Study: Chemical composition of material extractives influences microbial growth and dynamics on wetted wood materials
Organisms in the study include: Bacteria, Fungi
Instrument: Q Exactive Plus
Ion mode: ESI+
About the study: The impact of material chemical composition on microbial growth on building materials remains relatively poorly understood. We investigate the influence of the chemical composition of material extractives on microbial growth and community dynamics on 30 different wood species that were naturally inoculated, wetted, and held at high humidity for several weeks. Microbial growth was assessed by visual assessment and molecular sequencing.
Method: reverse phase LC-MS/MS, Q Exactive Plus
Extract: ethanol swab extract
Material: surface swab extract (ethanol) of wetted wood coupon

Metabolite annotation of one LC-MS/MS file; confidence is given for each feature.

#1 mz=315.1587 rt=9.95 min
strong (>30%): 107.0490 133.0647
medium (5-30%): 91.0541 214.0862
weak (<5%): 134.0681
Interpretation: C19H22O4, [M+H]+: Platyphyllonol or an isomer (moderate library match). O=C(CCc1ccc(O)cc1)CC(O)CCc1ccc(O)cc1. Compound class: Phenylpropanoids and polyketides / Diarylheptanoids.
Peak formulas, by exact mass: 133.0647: C9H9O+; 107.0490: C7H7O+

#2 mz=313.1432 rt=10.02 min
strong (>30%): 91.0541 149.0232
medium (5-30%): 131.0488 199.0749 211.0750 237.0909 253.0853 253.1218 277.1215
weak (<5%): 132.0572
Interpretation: Likely formula C19H20O4 ([M+H]+, ion C19H21O4+). Estimated probability 0.94.
Peak formulas, by exact mass: 277.1215: C19H17O2+ (2 H2O lost); 253.1218: C17H17O2+ (C2H4O2 lost); 253.0853: C16H13O3+ (C3H8O lost); 237.0909: C16H13O2+ (C3H8O2 lost); 211.0750: C14H11O2+; 199.0749: C13H11O2+; 149.0232: C8H5O3+; 131.0488: C9H7O+; 91.0541: C7H7+

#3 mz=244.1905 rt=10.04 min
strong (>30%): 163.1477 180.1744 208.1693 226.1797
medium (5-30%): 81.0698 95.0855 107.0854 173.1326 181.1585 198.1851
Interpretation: Likely formula C13H25NO3 ([M+H]+, ion C13H26NO3+). Class: Fatty Acyls. Estimated probability 0.96.
Peak formulas, by exact mass: 226.1797: C13H24NO2+ (H2O lost); 208.1693: C13H22NO+ (2 H2O lost); 198.1851: C12H24NO+ (CH2O2 lost); 181.1585: C12H21O+ (CH5NO2 lost); 180.1744: C12H22N+ (CH2O2 + H2O lost); 173.1326: C13H17+ (H9NO3 lost); 163.1477: C12H19+ (CH7NO3 lost); 107.0854: C8H11+; 95.0855: C7H11+; 81.0698: C6H9+
Possible structures for C13H25NO3 [M+H]+ (probability): 0.21 13-amino-13-oxotridecanoic acid, NC(=O)CCCCCCCCCCCC(=O)O (in silico); 0.79 other

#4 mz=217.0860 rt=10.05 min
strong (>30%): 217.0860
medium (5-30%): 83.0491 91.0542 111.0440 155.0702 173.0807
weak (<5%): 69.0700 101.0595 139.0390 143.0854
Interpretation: Likely formula C13H12O3 ([M+H]+, ion C13H13O3+). Estimated probability 0.96.
Peak formulas, by exact mass: 217.0860: precursor; 143.0854: C11H11+ (C2H2O3 lost); 139.0390: C7H7O3+ (C6H6 lost); 111.0440: C6H7O2+; 101.0595: C5H9O2+; 91.0542: C7H7+; 83.0491: C5H7O+; 69.0700: C5H9+
Possible structures for C13H12O3 [M+H]+ (probability): 0.09 2-benzyl-3-hydroxy-6-methylpyran-4-one, Cc1cc(=O)c(O)c(Cc2ccccc2)o1; 0.03 Cc1cc(Cc2ccccc2)oc(=O)c1O (in silico); 0.88 other

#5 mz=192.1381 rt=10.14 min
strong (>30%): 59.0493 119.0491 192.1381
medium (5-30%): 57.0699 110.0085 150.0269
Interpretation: Composition C12H18NO+; not identified further. Class: Benzene and substituted derivatives. Estimated probability 1.00.
Peak formulas, by exact mass: 192.1381: precursor; 119.0491: C8H7O+ (C4H11N lost); 59.0493: C3H7O+; 57.0699: C4H9+

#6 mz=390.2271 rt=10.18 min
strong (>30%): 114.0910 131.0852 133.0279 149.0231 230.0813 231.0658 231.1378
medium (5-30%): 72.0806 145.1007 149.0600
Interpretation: Composition C22H32NO5+; not identified further. Estimated probability 0.99.
Peak formulas, by exact mass: 231.1378: C15H19O2+; 231.0658: C13H11O4+; 230.0813: C13H12NO3+; 149.0600: C9H9O2+; 149.0231: C8H5O3+; 145.1007: C11H13+; 133.0279: C8H5O2+; 131.0852: C10H11+; 114.0910: C6H12NO+; 72.0806: C4H10N+

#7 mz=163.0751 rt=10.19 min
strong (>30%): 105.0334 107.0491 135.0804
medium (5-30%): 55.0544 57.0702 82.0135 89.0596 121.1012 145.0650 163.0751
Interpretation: Composition C10H11O2+; not identified further. Estimated probability 1.00.
Peak formulas, by exact mass: 163.0751: precursor; 145.0650: C10H9O+ (H2O lost); 135.0804: C9H11O+ (CO lost); 107.0491: C7H7O+ (C3H4O lost); 105.0334: C7H5O+ (C3H6O lost); 55.0544: C4H7+

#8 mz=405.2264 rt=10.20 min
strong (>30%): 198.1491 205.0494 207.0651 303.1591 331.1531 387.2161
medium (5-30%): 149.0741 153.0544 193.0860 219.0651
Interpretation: Likely formula C23H32O6 ([M+H]+, ion C23H33O6+). Estimated probability 0.96.
Peak formulas, by exact mass: 387.2161: C23H31O5+ (H2O lost); 331.1531: C19H23O5+ (C4H10O lost); 303.1591: C18H23O4+; 219.0651: C12H11O4+; 207.0651: C11H11O4+; 205.0494: C11H9O4+; 193.0860: C11H13O3+; 153.0544: C8H9O3+

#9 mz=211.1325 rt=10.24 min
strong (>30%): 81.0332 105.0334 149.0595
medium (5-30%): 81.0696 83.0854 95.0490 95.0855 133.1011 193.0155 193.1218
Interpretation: Likely formula C12H18O3 ([M+H]+, ion C12H19O3+). Class: Fatty Acyls. Estimated probability 0.99.
Peak formulas, by exact mass: 193.1218: C12H17O2+ (H2O lost); 149.0595: C9H9O2+ (C3H10O lost); 133.1011: C10H13+ (C2H6O3 lost); 105.0334: C7H5O+; 95.0855: C7H11+; 95.0490: C6H7O+; 83.0854: C6H11+; 81.0696: C6H9+; 81.0332: C5H5O+
Possible structures for C12H18O3 [M+H]+ (probability): 0.30 Jasmonic acid, CCC=CCC1C(=O)CCC1CC(=O)O; 0.05 3-(furan-2-yl)-6-methylheptanoic acid, CC(C)CCC(CC(=O)O)c1ccco1; 0.65 other

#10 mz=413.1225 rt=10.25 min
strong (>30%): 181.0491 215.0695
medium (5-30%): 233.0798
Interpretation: Likely formula C22H20O8 ([M+H]+, ion C22H21O8+). Estimated probability 0.99.
Peak formulas, by exact mass: 233.0798: C13H13O4+; 215.0695: C13H11O3+; 181.0491: C9H9O4+
Possible structures for C22H20O8 [M+H]+ (probability): 0.30 4'-hydroxy-3'-methoxy-(S)-mitorubrin, CC=CC1=CC2=CC(=O)C(C)(OC(=O)c3c(C)cc(O)c(O)c3OC)C(=O)C2=CO1; 0.05 6'-hydroxy-3'-methoxy-mitorubrin, CC=CC1=CC2=CC(=O)C(C)(OC(=O)c3c(OC)cc(O)c(O)c3C)C(=O)C2=CO1; 0.65 other

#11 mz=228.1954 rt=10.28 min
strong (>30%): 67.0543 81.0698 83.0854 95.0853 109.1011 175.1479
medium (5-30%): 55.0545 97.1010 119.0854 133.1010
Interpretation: Composition C13H26NO2+; not identified further. Class: Fatty Acyls. Estimated probability 1.00.
Peak formulas, by exact mass: 175.1479: C13H19+ (2 H2O + NH3 lost); 133.1010: C10H13+ (C3H13NO2 lost); 119.0854: C9H11+; 109.1011: C8H13+; 97.1010: C7H13+; 95.0853: C7H11+; 83.0854: C6H11+; 81.0698: C6H9+; 67.0543: C5H7+; 55.0545: C4H7+

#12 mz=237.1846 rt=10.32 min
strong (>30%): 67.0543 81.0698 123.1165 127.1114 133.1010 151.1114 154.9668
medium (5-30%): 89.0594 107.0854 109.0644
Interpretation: Likely formula C15H24O2 ([M+H]+, ion C15H25O2+). Estimated probability 0.92.
Peak formulas, by exact mass: 151.1114: C10H15O+ (C5H10O lost); 133.1010: C10H13+; 127.1114: C8H15O+; 123.1165: C9H15+; 109.0644: C7H9O+; 107.0854: C8H11+; 81.0698: C6H9+; 67.0543: C5H7+

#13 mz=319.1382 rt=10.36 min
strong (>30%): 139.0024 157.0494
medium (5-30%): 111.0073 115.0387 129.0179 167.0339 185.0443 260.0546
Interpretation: Formula C14H22O8, ion [M+H]+. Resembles Acetyltriethyl citrate (CCOC(=O)CC(CC(=O)OCC)(OC(C)=O)C(=O)OCC) but not peak for peak; possibly an isomer. (Organic acids and derivatives / Carboxylic acids and derivatives).
Peak formulas, by exact mass: 185.0443: C8H9O5+; 167.0339: C8H7O4+; 157.0494: C7H9O4+; 129.0179: C5H5O4+; 115.0387: C5H7O3+

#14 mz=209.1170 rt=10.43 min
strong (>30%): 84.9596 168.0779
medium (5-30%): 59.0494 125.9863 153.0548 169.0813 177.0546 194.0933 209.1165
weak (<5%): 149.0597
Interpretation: Likely formula C12H16O3 ([M+H]+, ion C12H17O3+). Class: Phenol ethers. Estimated probability 0.98.
Peak formulas, by exact mass: 209.1165: precursor; 153.0548: C8H9O3+ (C4H8 lost); 149.0597: C9H9O2+ (C3H8O lost); 59.0494: C3H7O+
Possible structures for C12H16O3 [M+H]+ (probability): 0.50 Elemicin, C=CCc1cc(OC)c(OC)c(OC)c1; 0.22 gamma-Asarone, C=CCc1cc(OC)c(OC)cc1OC; 0.28 other

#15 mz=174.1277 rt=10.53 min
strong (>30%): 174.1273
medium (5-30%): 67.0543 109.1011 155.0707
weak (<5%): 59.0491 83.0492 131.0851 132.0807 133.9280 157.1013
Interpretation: Likely formula C12H15N ([M+H]+, ion C12H16N+). Estimated probability 0.91.
Peak formulas, by exact mass: 174.1273: precursor; 157.1013: C12H13+ (NH3 lost); 132.0807: C9H10N+ (C3H6 lost); 131.0851: C10H11+ (C2H5N lost); 109.1011: C8H13+ (C4H3N lost); 67.0543: C5H7+
Possible structures for C12H15N [M+H]+ (probability): 0.35 Bicifadine, Cc1ccc(C23CNCC2C3)cc1; 0.07 MPTP, CN1CC=C(c2ccccc2)CC1; 0.58 other

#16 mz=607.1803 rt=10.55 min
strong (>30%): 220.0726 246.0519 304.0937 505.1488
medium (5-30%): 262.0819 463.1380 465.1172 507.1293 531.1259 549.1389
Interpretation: Composition C32H31O12+; not identified further. Class: Naphthopyrans. Estimated probability 0.98.
Peak formulas, by exact mass: 549.1389: C29H25O11+ (C3H6O lost); 531.1259: C29H23O10+ (C3H8O2 lost); 507.1293: C27H23O10+; 505.1488: C28H25O9+; 465.1172: C25H21O9+; 463.1380: C26H23O8+

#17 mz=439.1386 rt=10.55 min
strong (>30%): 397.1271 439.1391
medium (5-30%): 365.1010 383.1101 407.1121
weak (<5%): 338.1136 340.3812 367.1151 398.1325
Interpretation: Likely formula C24H22O8 ([M+H]+, ion C24H23O8+). Class: Coumarins and derivatives. Estimated probability 0.98.
Peak formulas, by exact mass: 439.1391: precursor; 407.1121: C23H19O7+ (CH4O lost); 397.1271: C22H21O7+ (C2H2O lost); 383.1101: C21H19O7+ (C3H4O lost); 367.1151: C21H19O6+ (C3H4O2 lost); 365.1010: C21H17O6+ (C3H6O2 lost)
Possible structures for C24H22O8 [M+H]+ (probability): 0.30 Kotanin, COc1cc(C)c2c(OC)cc(=O)oc2c1-c1c(OC)cc(C)c2c(OC)cc(=O)oc12; 0.04 COc1cc2oc(=O)cc(OC)c2c(C)c1-c1c(OC)cc(C)c2c(OC)cc(=O)oc12; 0.66 other

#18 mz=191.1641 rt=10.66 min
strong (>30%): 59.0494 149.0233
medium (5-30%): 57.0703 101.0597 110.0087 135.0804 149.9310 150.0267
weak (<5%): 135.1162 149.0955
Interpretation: Likely formula C10H22O3 ([M+H]+, ion C10H23O3+). Class: Organooxygen compounds. Estimated probability 0.94.
Peak formulas, by exact mass: 101.0597: C5H9O2+ (C5H14O lost); 59.0494: C3H7O+; 57.0703: C4H9+
Possible structures for C10H22O3 [M+H]+ (probability): 0.17 1-(1-butoxypropan-2-yloxy)propan-2-ol, CCCCOCC(C)OCC(C)O; 0.03 3-(3-butoxypropoxy)propan-1-ol, CCCCOCCCOCCCO (in silico); 0.80 other

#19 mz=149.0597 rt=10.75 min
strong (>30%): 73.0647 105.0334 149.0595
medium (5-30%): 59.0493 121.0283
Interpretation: Composition C9H9O2+; not identified further. Estimated probability 0.98.
Peak formulas, by exact mass: 149.0595: precursor; 121.0283: C7H5O2+ (C2H4 lost); 105.0334: C7H5O+ (C2H4O lost)
Possible structures (probability): 0.18 2-Hydroxyethyl benzoate, O=C(OCCO)c1ccccc1 as [M+H-H2O]+; 0.05 Vinyl benzoate, C=COC(=O)c1ccccc1 as [M+H]+; 0.04 Cinnamic acid, O=C(O)C=Cc1ccccc1 as [M+H]+; 0.73 other

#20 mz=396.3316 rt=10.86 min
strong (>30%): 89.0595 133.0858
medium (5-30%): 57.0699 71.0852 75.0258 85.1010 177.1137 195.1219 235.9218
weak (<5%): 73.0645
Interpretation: Likely formula C20H42O6 ([M+NH4]+, ion C20H46NO6+). Class: Organooxygen compounds. Estimated probability 0.94.
Peak formulas, by exact mass: 195.1219: C8H19O5+; 177.1137: C8H17O4+; 133.0858: C6H13O3+; 89.0595: C4H9O2+; 85.1010: C6H13+; 73.0645: C4H9O+; 71.0852: C5H11+; 57.0699: C4H9+
Possible structures for C20H42O6 [M+NH4]+ (probability): 0.49 2-[2-[2-[2-(2-decoxyethoxy)ethoxy]ethoxy]ethoxy]ethanol, CCCCCCCCCCOCCOCCOCCOCCOCCO; 0.04 CCCCCCC(C)CCOCCOCCOCCOCCOCCO; 0.03 CCCCC(C)CCCCOCCOCCOCCOCCOCCO; 0.44 other

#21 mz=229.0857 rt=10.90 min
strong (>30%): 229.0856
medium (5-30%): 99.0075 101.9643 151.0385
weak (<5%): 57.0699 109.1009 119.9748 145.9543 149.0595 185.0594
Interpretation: Likely formula C14H12O3 ([M+H]+, ion C14H13O3+). Class: Benzene and substituted derivatives. Estimated probability 0.91.
Peak formulas, by exact mass: 229.0856: precursor; 185.0594: C12H9O2+ (C2H4O lost); 151.0385: C8H7O3+ (C6H6 lost); 149.0595: C9H9O2+ (C5H4O lost); 99.0075: C4H3O3+
Possible structures for C14H12O3 [M+H]+ (probability): 0.35 oxybenzone, COc1ccc(C(=O)c2ccccc2)c(O)c1; 0.03 (3,4-dihydroxy-5-methylphenyl)-phenylmethanone, Cc1cc(C(=O)c2ccccc2)cc(O)c1O; 0.62 other

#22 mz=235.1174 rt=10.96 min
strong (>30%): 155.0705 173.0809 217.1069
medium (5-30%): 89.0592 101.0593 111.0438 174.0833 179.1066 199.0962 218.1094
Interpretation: Likely formula C10H18O6 ([M+H]+, ion C10H19O6+). Estimated probability 0.98.
Peak formulas, by exact mass: 217.1069: C10H17O5+ (H2O lost); 199.0962: C10H15O4+ (2 H2O lost); 173.0809: C8H13O4+ (C2H6O2 lost); 155.0705: C8H11O3+ (C2H8O3 lost); 111.0438: C6H7O2+; 101.0593: C5H9O2+; 89.0592: C4H9O2+
Possible structures for C10H18O6 [M+H]+ (probability): 0.31 bis(2-hydroxyethyl) hexanedioate, O=C(CCCCC(=O)OCCO)OCCO; 0.03 bis(2-hydroxyethyl) 2,3-dimethylbutanedioate, CC(C(=O)OCCO)C(C)C(=O)OCCO; 0.66 other

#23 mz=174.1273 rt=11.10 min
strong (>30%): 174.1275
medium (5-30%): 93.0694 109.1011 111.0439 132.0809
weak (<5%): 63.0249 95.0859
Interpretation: Likely formula C12H15N ([M+H]+, ion C12H16N+). Estimated probability 0.98.
Peak formulas, by exact mass: 174.1275: precursor; 132.0809: C9H10N+ (C3H6 lost); 109.1011: C8H13+ (C4H3N lost); 95.0859: C7H11+ (C5H5N lost); 93.0694: C7H9+ (C5H7N lost)

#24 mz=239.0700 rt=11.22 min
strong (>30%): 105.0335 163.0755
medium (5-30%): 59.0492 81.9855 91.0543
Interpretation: Composition C15H11O3+; not identified further. Estimated probability 0.98.
Peak formulas, by exact mass: 105.0335: C7H5O+; 91.0543: C7H7+

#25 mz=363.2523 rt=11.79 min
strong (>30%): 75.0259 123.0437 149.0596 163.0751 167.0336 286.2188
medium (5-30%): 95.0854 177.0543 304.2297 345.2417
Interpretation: Composition C22H35O4+; not identified further. Estimated probability 1.00.
Peak formulas, by exact mass: 345.2417: C22H33O3+ (H2O lost); 177.0543: C10H9O3+; 167.0336: C8H7O4+; 163.0751: C10H11O2+; 149.0596: C9H9O2+; 123.0437: C7H7O2+; 95.0854: C7H11+
Possible structures for C22H34O4 [M+H]+ (probability): 0.13 6,8-dihydroxy-3-tridecyl-3,4-dihydroisochromen-1-one, CCCCCCCCCCCCCC1Cc2cc(O)cc(O)c2C(=O)O1; 0.09 2,4-Dihydroxy-6-(8-pentadecenyl)benzoic acid, CCCCCCC=CCCCCCCCc1cc(O)cc(O)c1C(=O)O; 0.78 other

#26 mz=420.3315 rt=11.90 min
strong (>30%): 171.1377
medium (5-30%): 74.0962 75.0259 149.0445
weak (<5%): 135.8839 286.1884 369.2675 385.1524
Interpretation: Composition C22H46NO6+; not identified further. Estimated probability 0.99.
Peak formulas, by exact mass: 171.1377: C10H19O2+; 149.0445: C5H9O5+

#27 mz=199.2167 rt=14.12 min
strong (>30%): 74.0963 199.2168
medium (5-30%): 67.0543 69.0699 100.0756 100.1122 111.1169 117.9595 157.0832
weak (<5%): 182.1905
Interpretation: Composition C12H27N2+; not identified further. Class: Organonitrogen compounds. Estimated probability 0.97.
Peak formulas, by exact mass: 199.2168: precursor; 182.1905: C12H24N+ (NH3 lost); 111.1169: C8H15+ (C4H12N2 lost); 100.1122: C6H14N+ (C6H13N lost); 74.0963: C4H12N+; 69.0699: C5H9+; 67.0543: C5H7+

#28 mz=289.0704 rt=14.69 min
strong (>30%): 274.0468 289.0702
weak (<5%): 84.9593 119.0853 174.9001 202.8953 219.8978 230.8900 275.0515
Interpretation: Likely formula C15H12O6 ([M+H]+, ion C15H13O6+). Class: Benzopyrans. Estimated probability 0.98.

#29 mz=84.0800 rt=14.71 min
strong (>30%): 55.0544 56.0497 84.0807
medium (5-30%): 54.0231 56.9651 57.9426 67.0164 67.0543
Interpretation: Composition C5H10N+; not identified further. Estimated probability 1.00.
Peak formulas, by exact mass: 84.0807: precursor; 67.0543: C5H7+ (NH3 lost); 56.0497: C3H6N+ (C2H4 lost); 55.0544: C4H7+ (CH3N lost)
